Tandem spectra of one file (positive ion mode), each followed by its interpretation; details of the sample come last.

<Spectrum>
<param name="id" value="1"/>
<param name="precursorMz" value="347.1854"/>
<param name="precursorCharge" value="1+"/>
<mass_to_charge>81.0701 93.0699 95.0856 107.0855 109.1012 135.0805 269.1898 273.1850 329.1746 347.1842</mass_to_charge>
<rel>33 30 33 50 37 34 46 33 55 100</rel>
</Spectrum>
Ion formula C20H27O5+; adduct and structure open. It comes off at 530 s.
Peaks: m/z 347.1842 C20H27O5+ precursor; m/z 329.1746 C20H25O4+; m/z 273.1850 C18H25O2+; m/z 269.1898 C19H25O+; m/z 109.1012 C8H13+; m/z 107.0855 C8H11+; m/z 95.0856 C7H11+; m/z 93.0699 C7H9+; m/z 81.0701 C6H9+

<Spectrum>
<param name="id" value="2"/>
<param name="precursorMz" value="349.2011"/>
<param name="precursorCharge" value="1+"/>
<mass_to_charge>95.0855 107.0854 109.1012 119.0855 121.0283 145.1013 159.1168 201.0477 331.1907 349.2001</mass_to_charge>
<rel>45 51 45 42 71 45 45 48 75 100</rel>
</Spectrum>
Ion formula C20H29O5+; adduct and structure open. It comes off at 539 s.
Peaks: m/z 349.2001 C20H29O5+ precursor; m/z 331.1907 C20H27O4+; m/z 159.1168 C12H15+; m/z 121.0283 C7H5O2+; m/z 119.0855 C9H11+; m/z 109.1012 C8H13+; m/z 107.0854 C8H11+; m/z 95.0855 C7H11+

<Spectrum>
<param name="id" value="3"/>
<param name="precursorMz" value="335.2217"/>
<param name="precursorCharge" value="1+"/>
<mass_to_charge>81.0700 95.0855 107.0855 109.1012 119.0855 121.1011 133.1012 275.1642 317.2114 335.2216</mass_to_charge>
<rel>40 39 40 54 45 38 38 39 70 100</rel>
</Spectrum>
Ion formula C20H31O4+; adduct and structure open. It comes off at 532 s.
Peaks: m/z 335.2216 C20H31O4+ precursor; m/z 317.2114 C20H29O3+; m/z 275.1642 C17H23O3+; m/z 119.0855 C9H11+; m/z 109.1012 C8H13+; m/z 107.0855 C8H11+; m/z 95.0855 C7H11+; m/z 81.0700 C6H9+

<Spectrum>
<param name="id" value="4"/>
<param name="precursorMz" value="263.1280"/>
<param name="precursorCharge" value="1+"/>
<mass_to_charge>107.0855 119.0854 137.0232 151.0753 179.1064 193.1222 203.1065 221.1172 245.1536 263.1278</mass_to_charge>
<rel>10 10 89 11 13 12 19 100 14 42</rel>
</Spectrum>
Ion formula C15H19O4+; adduct and structure open. It comes off at 537 s.
Peaks: m/z 263.1278 C15H19O4+ precursor; m/z 221.1172 C13H17O3+; m/z 203.1065 C13H15O2+; m/z 193.1222 C12H17O2+; m/z 179.1064 C11H15O2+; m/z 151.0753 C9H11O2+; m/z 137.0232 C7H5O3+; m/z 119.0854 C9H11+; m/z 107.0855 C8H11+

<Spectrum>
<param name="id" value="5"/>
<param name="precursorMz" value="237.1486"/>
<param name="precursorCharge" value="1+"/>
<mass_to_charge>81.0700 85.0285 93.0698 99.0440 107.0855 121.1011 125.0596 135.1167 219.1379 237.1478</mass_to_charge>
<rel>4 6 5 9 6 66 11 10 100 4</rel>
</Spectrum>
Likely formula C14H20O3 ([M+H]+, ion C14H21O3+). It comes off at 531 s.
Peaks: m/z 237.1478 C14H21O3+ precursor; m/z 219.1379 C14H19O2+; m/z 135.1167 C10H15+; m/z 125.0596 C7H9O2+; m/z 107.0855 C8H11+; m/z 99.0440 C5H7O2+; m/z 93.0698 C7H9+; m/z 85.0285 C4H5O2+

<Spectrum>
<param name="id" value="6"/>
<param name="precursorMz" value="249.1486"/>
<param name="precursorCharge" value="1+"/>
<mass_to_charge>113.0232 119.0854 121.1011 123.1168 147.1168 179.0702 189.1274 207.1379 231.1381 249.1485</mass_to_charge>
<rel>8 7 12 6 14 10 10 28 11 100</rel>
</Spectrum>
Likely formula C15H20O3 ([M+H]+, ion C15H21O3+). It comes off at 534 s.
Peaks: m/z 249.1485 C15H21O3+ precursor; m/z 231.1381 C15H19O2+; m/z 207.1379 C13H19O2+; m/z 189.1274 C13H17O+; m/z 179.0702 C10H11O3+; m/z 147.1168 C11H15+; m/z 123.1168 C9H15+; m/z 119.0854 C9H11+; m/z 113.0232 C5H5O3+

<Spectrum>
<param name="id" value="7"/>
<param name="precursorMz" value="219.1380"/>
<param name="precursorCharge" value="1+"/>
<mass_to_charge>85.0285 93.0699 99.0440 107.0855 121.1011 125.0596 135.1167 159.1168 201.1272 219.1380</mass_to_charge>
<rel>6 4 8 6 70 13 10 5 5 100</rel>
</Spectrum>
Ion formula C14H19O2+; adduct and structure open. Possibly formed in the source. It comes off at 530 s.
Peaks: m/z 219.1380 C14H19O2+ precursor; m/z 201.1272 C14H17O+; m/z 159.1168 C12H15+; m/z 135.1167 C10H15+; m/z 125.0596 C7H9O2+; m/z 107.0855 C8H11+; m/z 99.0440 C5H7O2+; m/z 93.0699 C7H9+; m/z 85.0285 C4H5O2+

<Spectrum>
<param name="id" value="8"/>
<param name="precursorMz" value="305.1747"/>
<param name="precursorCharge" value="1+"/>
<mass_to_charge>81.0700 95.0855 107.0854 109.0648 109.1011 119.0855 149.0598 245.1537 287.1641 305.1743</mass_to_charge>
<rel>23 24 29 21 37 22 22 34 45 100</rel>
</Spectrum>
Ion formula C18H25O4+; adduct and structure open. It comes off at 538 s.
Peaks: m/z 305.1743 C18H25O4+ precursor; m/z 287.1641 C18H23O3+; m/z 245.1537 C16H21O2+; m/z 149.0598 C9H9O2+; m/z 119.0855 C9H11+; m/z 109.1011 C8H13+; m/z 109.0648 C7H9O+; m/z 107.0854 C8H11+; m/z 95.0855 C7H11+; m/z 81.0700 C6H9+

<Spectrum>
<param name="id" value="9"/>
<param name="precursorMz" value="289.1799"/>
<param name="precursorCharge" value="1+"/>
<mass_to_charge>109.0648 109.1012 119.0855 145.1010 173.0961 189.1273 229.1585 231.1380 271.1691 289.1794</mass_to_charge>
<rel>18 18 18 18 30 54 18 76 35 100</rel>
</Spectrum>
Ion formula C18H25O3+; adduct and structure open. It comes off at 534 s.
Peaks: m/z 289.1794 C18H25O3+ precursor; m/z 271.1691 C18H23O2+; m/z 231.1380 C15H19O2+; m/z 229.1585 C16H21O+; m/z 189.1273 C13H17O+; m/z 173.0961 C12H13O+; m/z 119.0855 C9H11+; m/z 109.1012 C8H13+; m/z 109.0648 C7H9O+

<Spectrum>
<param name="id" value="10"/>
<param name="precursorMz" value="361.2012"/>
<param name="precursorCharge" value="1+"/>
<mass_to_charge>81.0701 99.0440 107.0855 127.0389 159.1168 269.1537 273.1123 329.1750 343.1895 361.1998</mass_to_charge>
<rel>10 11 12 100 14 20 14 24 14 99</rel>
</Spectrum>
Ion formula C21H29O5+; adduct and structure open. It comes off at 543 s.
Peaks: m/z 361.1998 C21H29O5+ precursor; m/z 343.1895 C21H27O4+; m/z 329.1750 C20H25O4+; m/z 273.1123 C16H17O4+; m/z 269.1537 C18H21O2+; m/z 159.1168 C12H15+; m/z 127.0389 C6H7O3+; m/z 107.0855 C8H11+; m/z 99.0440 C5H7O2+; m/z 81.0701 C6H9+

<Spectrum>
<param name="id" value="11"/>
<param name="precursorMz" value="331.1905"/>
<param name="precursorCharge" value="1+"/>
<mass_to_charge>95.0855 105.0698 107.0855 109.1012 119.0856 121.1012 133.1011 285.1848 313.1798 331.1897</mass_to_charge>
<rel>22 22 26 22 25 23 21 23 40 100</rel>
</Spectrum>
Ion formula C20H27O4+; adduct and structure open. It comes off at 544 s.
Peaks: m/z 331.1897 C20H27O4+ precursor; m/z 313.1798 C20H25O3+; m/z 285.1848 C19H25O2+; m/z 119.0856 C9H11+; m/z 109.1012 C8H13+; m/z 107.0855 C8H11+; m/z 105.0698 C8H9+; m/z 95.0855 C7H11+

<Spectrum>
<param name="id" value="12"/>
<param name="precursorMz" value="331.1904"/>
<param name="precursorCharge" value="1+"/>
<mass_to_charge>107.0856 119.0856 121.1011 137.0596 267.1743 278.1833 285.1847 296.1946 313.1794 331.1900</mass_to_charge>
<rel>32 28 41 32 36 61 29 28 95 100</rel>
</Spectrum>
Ion formula C20H27O4+; adduct and structure open. It comes off at 534 s.
Candidates for C20H26O4 [M+H]+, with the chance of each: Sarcostolide C, CC1=CC(=O)CC2=CC(OC2=O)C(C(C)C)CC(=O)C(C)=CCC1, p=0.08; 15-Deoxypulic acid, C=C1CCC(C)C(C)(CCC2=CCOC2=O)CC=CC=C1C(=O)O, p=0.06; none of these, p=0.86
Peaks: m/z 331.1900 C20H27O4+ precursor; m/z 313.1794 C20H25O3+; m/z 285.1847 C19H25O2+; m/z 267.1743 C19H23O+; m/z 137.0596 C8H9O2+; m/z 119.0856 C9H11+; m/z 107.0856 C8H11+

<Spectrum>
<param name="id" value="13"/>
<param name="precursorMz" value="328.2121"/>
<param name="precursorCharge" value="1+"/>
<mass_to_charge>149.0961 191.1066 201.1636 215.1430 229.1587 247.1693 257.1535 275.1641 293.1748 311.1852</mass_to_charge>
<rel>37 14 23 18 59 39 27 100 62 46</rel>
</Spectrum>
Level 3: related to the [M+NH4]+ ion of Isolactarorufin, CC1(C)CC2C(C1)C(C)(O)C13CC1(COC3=O)C2O, with +C2H4O (+44.0262 Da). So [M+NH4]+ of C17H26O5. The link is tentative. It comes off at 543 s.
Peaks: m/z 311.1852 C17H27O5+; m/z 293.1748 C17H25O4+; m/z 275.1641 C17H23O3+; m/z 257.1535 C17H21O2+; m/z 247.1693 C16H23O2+; m/z 229.1587 C16H21O+; m/z 215.1430 C15H19O+; m/z 149.0961 C10H13O+

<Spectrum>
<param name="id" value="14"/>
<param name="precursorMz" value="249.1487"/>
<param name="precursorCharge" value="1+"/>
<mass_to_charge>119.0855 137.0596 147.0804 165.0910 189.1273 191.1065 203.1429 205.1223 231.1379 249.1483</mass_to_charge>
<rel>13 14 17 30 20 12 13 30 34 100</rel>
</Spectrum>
Ion formula C15H21O3+; adduct and structure open. It comes off at 546 s.
Peaks: m/z 249.1483 C15H21O3+ precursor; m/z 231.1379 C15H19O2+; m/z 205.1223 C13H17O2+; m/z 203.1429 C14H19O+; m/z 191.1065 C12H15O2+; m/z 189.1273 C13H17O+; m/z 165.0910 C10H13O2+; m/z 147.0804 C10H11O+; m/z 137.0596 C8H9O2+; m/z 119.0855 C9H11+

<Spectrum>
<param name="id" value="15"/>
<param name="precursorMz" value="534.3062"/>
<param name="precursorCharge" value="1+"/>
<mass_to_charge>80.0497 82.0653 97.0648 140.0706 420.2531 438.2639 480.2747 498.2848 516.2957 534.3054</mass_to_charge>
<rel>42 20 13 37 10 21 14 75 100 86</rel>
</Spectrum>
Ion formula C29H44NO8+; adduct and structure open. It comes off at 533 s.
Peaks: m/z 534.3054 C29H44NO8+ precursor; m/z 516.2957 C29H42NO7+; m/z 498.2848 C29H40NO6+; m/z 480.2747 C29H38NO5+; m/z 438.2639 C27H36NO4+; m/z 420.2531 C27H34NO3+; m/z 140.0706 C7H10NO2+; m/z 97.0648 C6H9O+; m/z 82.0653 C5H8N+; m/z 80.0497 C5H6N+

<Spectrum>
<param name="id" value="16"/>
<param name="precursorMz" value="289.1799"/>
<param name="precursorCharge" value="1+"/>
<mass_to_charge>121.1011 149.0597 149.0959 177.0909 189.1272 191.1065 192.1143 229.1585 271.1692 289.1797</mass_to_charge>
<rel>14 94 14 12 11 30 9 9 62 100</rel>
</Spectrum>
Ion formula C18H25O3+; adduct and structure open. It comes off at 542 s.
Peaks: m/z 289.1797 C18H25O3+ precursor; m/z 271.1692 C18H23O2+; m/z 229.1585 C16H21O+; m/z 191.1065 C12H15O2+; m/z 189.1272 C13H17O+; m/z 177.0909 C11H13O2+; m/z 149.0959 C10H13O+; m/z 149.0597 C9H9O2+

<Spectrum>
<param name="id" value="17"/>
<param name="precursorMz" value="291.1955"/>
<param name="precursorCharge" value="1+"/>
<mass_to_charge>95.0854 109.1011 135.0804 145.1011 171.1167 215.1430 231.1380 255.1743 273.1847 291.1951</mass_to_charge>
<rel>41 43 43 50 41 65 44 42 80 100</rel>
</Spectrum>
Ion formula C18H27O3+; adduct and structure open. It comes off at 540 s.
Peaks: m/z 291.1951 C18H27O3+ precursor; m/z 273.1847 C18H25O2+; m/z 255.1743 C18H23O+; m/z 231.1380 C15H19O2+; m/z 215.1430 C15H19O+; m/z 171.1167 C13H15+; m/z 109.1011 C8H13+; m/z 95.0854 C7H11+

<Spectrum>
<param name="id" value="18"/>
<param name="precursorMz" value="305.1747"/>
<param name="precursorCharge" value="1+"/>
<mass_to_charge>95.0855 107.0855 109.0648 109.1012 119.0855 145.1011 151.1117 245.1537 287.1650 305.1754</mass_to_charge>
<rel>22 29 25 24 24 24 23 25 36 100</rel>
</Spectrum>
Ion formula C18H25O4+; adduct and structure open. It comes off at 545 s.
Peaks: m/z 305.1754 C18H25O4+ precursor; m/z 287.1650 C18H23O3+; m/z 245.1537 C16H21O2+; m/z 151.1117 C10H15O+; m/z 119.0855 C9H11+; m/z 109.1012 C8H13+; m/z 109.0648 C7H9O+; m/z 107.0855 C8H11+; m/z 95.0855 C7H11+

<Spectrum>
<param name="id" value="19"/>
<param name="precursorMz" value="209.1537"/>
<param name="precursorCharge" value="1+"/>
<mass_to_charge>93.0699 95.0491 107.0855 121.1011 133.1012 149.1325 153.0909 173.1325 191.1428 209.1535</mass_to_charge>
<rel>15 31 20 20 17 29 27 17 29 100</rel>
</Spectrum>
Ion formula C13H21O2+; adduct and structure open. It comes off at 529 s.
Peaks: m/z 209.1535 C13H21O2+ precursor; m/z 191.1428 C13H19O+; m/z 173.1325 C13H17+; m/z 153.0909 C9H13O2+; m/z 149.1325 C11H17+; m/z 107.0855 C8H11+; m/z 95.0491 C6H7O+; m/z 93.0699 C7H9+

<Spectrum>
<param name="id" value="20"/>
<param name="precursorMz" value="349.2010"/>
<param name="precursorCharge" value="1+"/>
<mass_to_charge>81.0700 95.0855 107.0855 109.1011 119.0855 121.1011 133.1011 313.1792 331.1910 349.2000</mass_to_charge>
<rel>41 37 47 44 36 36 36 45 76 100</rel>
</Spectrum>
Likely formula C20H28O5 ([M+H]+, ion C20H29O5+). It comes off at 529 s.
Peaks: m/z 349.2000 C20H29O5+ precursor; m/z 331.1910 C20H27O4+; m/z 313.1792 C20H25O3+; m/z 119.0855 C9H11+; m/z 109.1011 C8H13+; m/z 107.0855 C8H11+; m/z 95.0855 C7H11+; m/z 81.0700 C6H9+

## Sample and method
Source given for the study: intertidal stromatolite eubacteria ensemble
Instrument: Q Exactive
Study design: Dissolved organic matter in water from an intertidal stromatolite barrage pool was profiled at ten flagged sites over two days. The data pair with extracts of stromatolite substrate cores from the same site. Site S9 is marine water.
Site: S7
Material: pool water (dissolved organic matter)
Setting: stromatolite barrage pool
Method: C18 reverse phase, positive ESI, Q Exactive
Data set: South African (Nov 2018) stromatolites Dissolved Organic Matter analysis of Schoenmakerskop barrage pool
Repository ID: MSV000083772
